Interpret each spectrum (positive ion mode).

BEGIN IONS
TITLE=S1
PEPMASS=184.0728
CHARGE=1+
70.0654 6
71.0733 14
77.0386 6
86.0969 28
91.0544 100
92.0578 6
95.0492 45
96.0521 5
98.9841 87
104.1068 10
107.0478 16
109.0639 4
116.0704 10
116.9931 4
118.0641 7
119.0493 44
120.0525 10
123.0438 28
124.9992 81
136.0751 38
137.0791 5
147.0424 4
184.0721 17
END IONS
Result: Ion formula C5H15NO4P+; adduct and structure open. Retention 18 s.
Fragment ions: 70.0654 = C4H8N+ | 86.0969 = C5H12N+ | 98.9841 = H4O4P+ | 104.1068 = C5H14NO+ | 124.9992 = C2H6O4P+ | 184.0721 = precursor

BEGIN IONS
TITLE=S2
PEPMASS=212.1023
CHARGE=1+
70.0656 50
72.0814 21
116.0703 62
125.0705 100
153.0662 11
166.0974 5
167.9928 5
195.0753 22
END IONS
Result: Likely formula C9H13N3O3 ([M+H]+, ion C9H14N3O3+). Class: Carboxylic acids and derivatives. Retention 24 s.
Fragment ions: 70.0656 = C4H8N+ | 72.0814 = C4H10N+ | 116.0703 = C5H10NO2+ | 125.0705 = C6H9N2O+ | 153.0662 = C7H9N2O2+ | 166.0974 = C8H12N3O+ | 195.0753 = C9H11N2O3+

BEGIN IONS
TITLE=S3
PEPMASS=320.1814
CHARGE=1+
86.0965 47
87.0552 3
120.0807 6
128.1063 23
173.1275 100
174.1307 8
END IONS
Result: Likely formula C13H25N3O6 ([M+H]+, ion C13H26N3O6+). Retention 29 s.
Fragment ions: 86.0965 = C5H12N+ | 120.0807 = C8H10N+ | 128.1063 = C7H14NO+ | 173.1275 = C8H17N2O2+
Possible structures for C13H25N3O6 [M+H]+ (probability): Ser-Ile-Thr, CCC(C)C(NC(=O)C(N)CO)C(=O)NC(C(=O)O)C(C)O: 26% | Ser-Leu-Thr, CC(C)CC(NC(=O)C(N)CO)C(=O)NC(C(=O)O)C(C)O: 11% | not listed: 63%

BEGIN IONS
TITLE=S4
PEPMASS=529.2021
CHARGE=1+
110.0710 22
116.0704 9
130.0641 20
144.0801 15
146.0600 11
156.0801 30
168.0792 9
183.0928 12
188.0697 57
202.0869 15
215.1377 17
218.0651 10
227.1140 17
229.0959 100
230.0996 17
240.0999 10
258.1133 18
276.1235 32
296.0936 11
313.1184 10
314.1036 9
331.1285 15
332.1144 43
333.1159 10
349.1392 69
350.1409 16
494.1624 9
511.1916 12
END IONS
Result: Likely formula C23H32N2O12 ([M+H]+, ion C23H33N2O12+). Retention 49 s.
Fragment ions: 116.0704 = C5H10NO2+ | 130.0641 = C9H8N+ | 144.0801 = C10H10N+ | 146.0600 = C9H8NO+ | 156.0801 = C11H10N+ | 188.0697 = C11H10NO2+ | 215.1377 = C10H19N2O3+ | 218.0651 = C8H12NO6+ | 227.1140 = C11H17NO4+• | 229.0959 = C13H13N2O2+ | 258.1133 = C18H14N2+• | 276.1235 = C15H18NO4+ | 331.1285 = C17H19N2O5+ | 332.1144 = C20H16N2O3+• | 349.1392 = C17H21N2O6+ | 494.1624 = C23H28NO11+ | 511.1916 = C23H31N2O11+

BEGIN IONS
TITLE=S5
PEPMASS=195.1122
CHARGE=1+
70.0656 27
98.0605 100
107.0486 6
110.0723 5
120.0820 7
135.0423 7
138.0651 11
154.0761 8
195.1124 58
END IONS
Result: Ion formula C10H15N2O2+; adduct and structure open. Retention 53 s.
Fragment ions: 70.0656 = C4H8N+ | 98.0605 = C5H8NO+ | 107.0486 = C7H7O+ | 195.1124 = precursor

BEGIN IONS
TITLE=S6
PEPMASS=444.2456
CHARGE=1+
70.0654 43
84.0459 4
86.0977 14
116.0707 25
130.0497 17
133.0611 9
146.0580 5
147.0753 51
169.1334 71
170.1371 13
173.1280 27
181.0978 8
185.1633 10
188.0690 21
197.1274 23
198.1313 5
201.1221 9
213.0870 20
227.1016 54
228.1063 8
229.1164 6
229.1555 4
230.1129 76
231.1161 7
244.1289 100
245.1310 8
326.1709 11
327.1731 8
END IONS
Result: Likely formula C19H33N5O7 ([M+H]+, ion C19H34N5O7+). Retention 59 s.
Fragment ions: 70.0654 = C4H8N+ | 116.0707 = C5H10NO2+ | 130.0497 = C5H8NO3+ | 133.0611 = C4H9N2O3+ | 147.0753 = C5H11N2O3+ | 169.1334 = C9H17N2O+ | 173.1280 = C8H17N2O2+ | 188.0690 = C9H8N4O+• | 197.1274 = C10H17N2O2+ | 201.1221 = C9H17N2O3+ | 213.0870 = C9H13N2O4+ | 227.1016 = C10H15N2O4+ | 230.1129 = C9H16N3O4+ | 244.1289 = C10H18N3O4+ | 326.1709 = C15H24N3O5+

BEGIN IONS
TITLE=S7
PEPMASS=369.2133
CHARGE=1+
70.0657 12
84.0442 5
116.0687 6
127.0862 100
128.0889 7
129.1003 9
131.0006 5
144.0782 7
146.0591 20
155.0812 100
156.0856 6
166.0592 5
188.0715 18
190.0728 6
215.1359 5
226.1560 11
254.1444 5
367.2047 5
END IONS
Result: Likely formula C17H28N4O5 ([M+H]+, ion C17H29N4O5+). Class: Polypeptides. Retention 117 s.
Fragment ions: 70.0657 = C4H8N+ | 84.0442 = C4H6NO+ | 127.0862 = C6H11N2O+ | 146.0591 = C9H8NO+ | 155.0812 = C7H11N2O2+
Possible structures for C17H28N4O5 [M+H]+ (probability): CC(C)C(NC(=O)C1CCCN1C(=O)CN)C(=O)N1CCCC1C(=O)O (in silico): 18% | not listed: 82%

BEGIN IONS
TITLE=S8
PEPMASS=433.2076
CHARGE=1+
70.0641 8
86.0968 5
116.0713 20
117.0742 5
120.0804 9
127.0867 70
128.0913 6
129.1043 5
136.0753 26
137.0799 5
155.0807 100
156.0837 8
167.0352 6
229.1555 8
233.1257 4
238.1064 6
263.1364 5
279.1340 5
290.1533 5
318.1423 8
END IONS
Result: Likely formula C21H28N4O6 ([M+H]+, ion C21H29N4O6+). Class: Polypeptides. Retention 139 s.
Fragment ions: 70.0641 = C4H8N+ | 86.0968 = C5H12N+ | 116.0713 = C5H10NO2+ | 120.0804 = C8H10N+ | 127.0867 = C6H11N2O+ | 136.0753 = C8H10NO+ | 155.0807 = C7H11N2O2+ | 238.1064 = C12H16NO4+ | 279.1340 = C14H19N2O4+ | 290.1533 = C20H20NO+
Possible structures for C21H28N4O6 [M+H]+ (probability): NCC(=O)N1CCCC1C(=O)NC(Cc1ccc(O)cc1)C(=O)N1CCCC1C(=O)O (in silico): 22% | not listed: 78%

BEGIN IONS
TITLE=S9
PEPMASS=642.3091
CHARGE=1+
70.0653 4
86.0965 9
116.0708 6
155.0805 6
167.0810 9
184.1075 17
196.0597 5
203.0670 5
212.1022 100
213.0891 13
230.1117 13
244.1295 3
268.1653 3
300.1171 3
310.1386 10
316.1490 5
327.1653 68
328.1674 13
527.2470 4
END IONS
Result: Likely formula C27H43N7O11 ([M+H]+, ion C27H44N7O11+). Class: Polypeptides. Retention 164 s.
Fragment ions: 70.0653 = C4H8N+ | 86.0965 = C5H12N+ | 116.0708 = C5H10NO2+ | 155.0805 = C7H11N2O2+ | 167.0810 = C8H11N2O2+ | 184.1075 = C8H14N3O2+ | 196.0597 = C9H10NO4+ | 203.0670 = C8H7N6O+ | 212.1022 = C9H14N3O3+ | 213.0891 = C12H11N3O+• | 230.1117 = C7H14N6O3+• | 310.1386 = C14H20N3O5+ | 316.1490 = C13H22N3O6+

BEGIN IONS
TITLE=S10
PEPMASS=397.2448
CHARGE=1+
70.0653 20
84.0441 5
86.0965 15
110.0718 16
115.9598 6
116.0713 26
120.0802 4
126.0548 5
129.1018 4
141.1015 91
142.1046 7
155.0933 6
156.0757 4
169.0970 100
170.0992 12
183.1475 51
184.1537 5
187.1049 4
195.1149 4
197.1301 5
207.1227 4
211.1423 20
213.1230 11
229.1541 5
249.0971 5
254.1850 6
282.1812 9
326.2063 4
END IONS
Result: Likely formula C19H32N4O5 ([M+H]+, ion C19H33N4O5+). Class: Polypeptides. Retention 165 s.
Fragment ions: 70.0653 = C4H8N+ | 84.0441 = C4H6NO+ | 86.0965 = C5H12N+ | 110.0718 = C5H8N3+ | 126.0548 = C6H8NO2+ | 129.1018 = C6H13N2O+ | 141.1015 = C7H13N2O+ | 169.0970 = C8H13N2O2+ | 213.1230 = C10H17N2O3+ | 229.1541 = C11H21N2O3+ | 254.1850 = C13H24N3O2+ | 282.1812 = C14H24N3O3+ | 326.2063 = C16H28N3O4+

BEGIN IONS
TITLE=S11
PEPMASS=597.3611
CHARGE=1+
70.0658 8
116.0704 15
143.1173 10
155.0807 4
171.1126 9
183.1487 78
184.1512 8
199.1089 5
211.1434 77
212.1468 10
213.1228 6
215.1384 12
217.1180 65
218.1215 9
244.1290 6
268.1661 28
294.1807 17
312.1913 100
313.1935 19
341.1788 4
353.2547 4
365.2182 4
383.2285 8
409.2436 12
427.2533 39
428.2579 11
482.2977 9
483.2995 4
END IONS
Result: Likely formula C28H48N6O8 ([M+H]+, ion C28H49N6O8+). Class: Polypeptides. Retention 184 s.
Fragment ions: 70.0658 = C4H8N+ | 116.0704 = C5H10NO2+ | 143.1173 = C7H15N2O+ | 171.1126 = C8H15N2O2+ | 183.1487 = C10H19N2O+ | 211.1434 = C11H19N2O2+ | 213.1228 = C10H17N2O3+ | 215.1384 = C10H19N2O3+ | 244.1290 = C10H18N3O4+ | 268.1661 = C15H24O4+• | 294.1807 = C15H24N3O3+ | 312.1913 = C15H26N3O4+ | 383.2285 = C18H31N4O5+ | 409.2436 = C20H33N4O5+ | 427.2533 = C20H35N4O6+

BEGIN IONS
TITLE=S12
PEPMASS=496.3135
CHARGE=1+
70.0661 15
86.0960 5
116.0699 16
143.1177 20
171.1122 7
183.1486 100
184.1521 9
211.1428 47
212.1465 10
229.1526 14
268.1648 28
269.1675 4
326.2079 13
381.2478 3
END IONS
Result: Likely formula C24H41N5O6 ([M+H]+, ion C24H42N5O6+). Class: Polypeptides. Retention 214 s.
Fragment ions: 86.0960 = C5H12N+ | 116.0699 = C5H10NO2+ | 143.1177 = C7H15N2O+ | 171.1122 = C8H15N2O2+ | 183.1486 = C10H19N2O+ | 211.1428 = C11H19N2O2+ | 268.1648 = C13H22N3O3+

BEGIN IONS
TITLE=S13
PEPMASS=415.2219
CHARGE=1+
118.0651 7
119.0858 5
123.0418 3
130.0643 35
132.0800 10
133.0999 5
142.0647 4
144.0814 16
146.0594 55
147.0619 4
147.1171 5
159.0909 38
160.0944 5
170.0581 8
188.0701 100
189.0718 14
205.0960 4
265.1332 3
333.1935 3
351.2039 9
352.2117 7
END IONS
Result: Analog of FA 11:1 amide of tryptophan; mass difference +43.9898, +CO2. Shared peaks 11, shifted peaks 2. So [M+H]+ of C23H30N2O5. The link is tentative. Retention 339 s.
Fragment ions: 118.0651 = C8H8N+ | 130.0643 = C9H8N+ | 132.0800 = C9H10N+ | 142.0647 = C10H8N+ | 146.0594 = C9H8NO+ | 159.0909 = C10H11N2+ | 188.0701 = C11H10NO2+

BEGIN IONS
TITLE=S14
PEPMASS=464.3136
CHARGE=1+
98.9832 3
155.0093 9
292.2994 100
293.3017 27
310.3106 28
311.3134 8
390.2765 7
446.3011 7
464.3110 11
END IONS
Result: Likely formula C23H46NO6P ([M+H]+, ion C23H47NO6P+). Class: Glycerophospholipids. Retention 404 s.
Fragment ions: 155.0093 = C3H8O5P+ | 292.2994 = C20H38N+ | 310.3106 = C20H40NO+ | 390.2765 = C20H41NO4P+ | 446.3011 = C23H45NO5P+ | 464.3110 = precursor
Possible structures for C23H46NO6P [M+H]+ (probability): CCCCCC=CCC=CCCCCCCCCNCCOP(=O)(O)OCC(O)CO (in silico): 14% | not listed: 86%

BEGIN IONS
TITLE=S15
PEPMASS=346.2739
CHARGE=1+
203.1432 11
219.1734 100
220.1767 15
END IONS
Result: Ion formula C22H36NO2+; adduct and structure open. Retention 429 s.
Fragment ions: 203.1432 = C14H19O+ | 219.1734 = C15H23O+

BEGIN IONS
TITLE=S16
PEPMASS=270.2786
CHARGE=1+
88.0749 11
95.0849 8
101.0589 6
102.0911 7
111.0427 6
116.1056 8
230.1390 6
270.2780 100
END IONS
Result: Ion formula C17H36NO+; adduct and structure open. Retention 480 s.
Fragment ions: 88.0749 = C4H10NO+ | 95.0849 = C7H11+ | 102.0911 = C5H12NO+ | 270.2780 = precursor
Possible structures for C17H35NO [M+H]+ (probability): Capsi-amide, CC(=O)NCCCCCCCCCCCCC(C)C: 30% | N-Methyl hexadecanamide, CCCCCCCCCCCCCCCC(=O)NC: 8% | N-pentadecylacetamide, CCCCCCCCCCCCCCCNC(C)=O: 8% | N-ethylpentadecanamide, CCCCCCCCCCCCCCC(=O)NCC: 5% | N-(propan-2-yl)tetradecanamide, CCCCCCCCCCCCCC(=O)NC(C)C: 3% | not listed: 46%

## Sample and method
Sample origin: Homo sapiens
Acquired on: maXis
Material: milk feed
Clinical group: preterm infant
Method: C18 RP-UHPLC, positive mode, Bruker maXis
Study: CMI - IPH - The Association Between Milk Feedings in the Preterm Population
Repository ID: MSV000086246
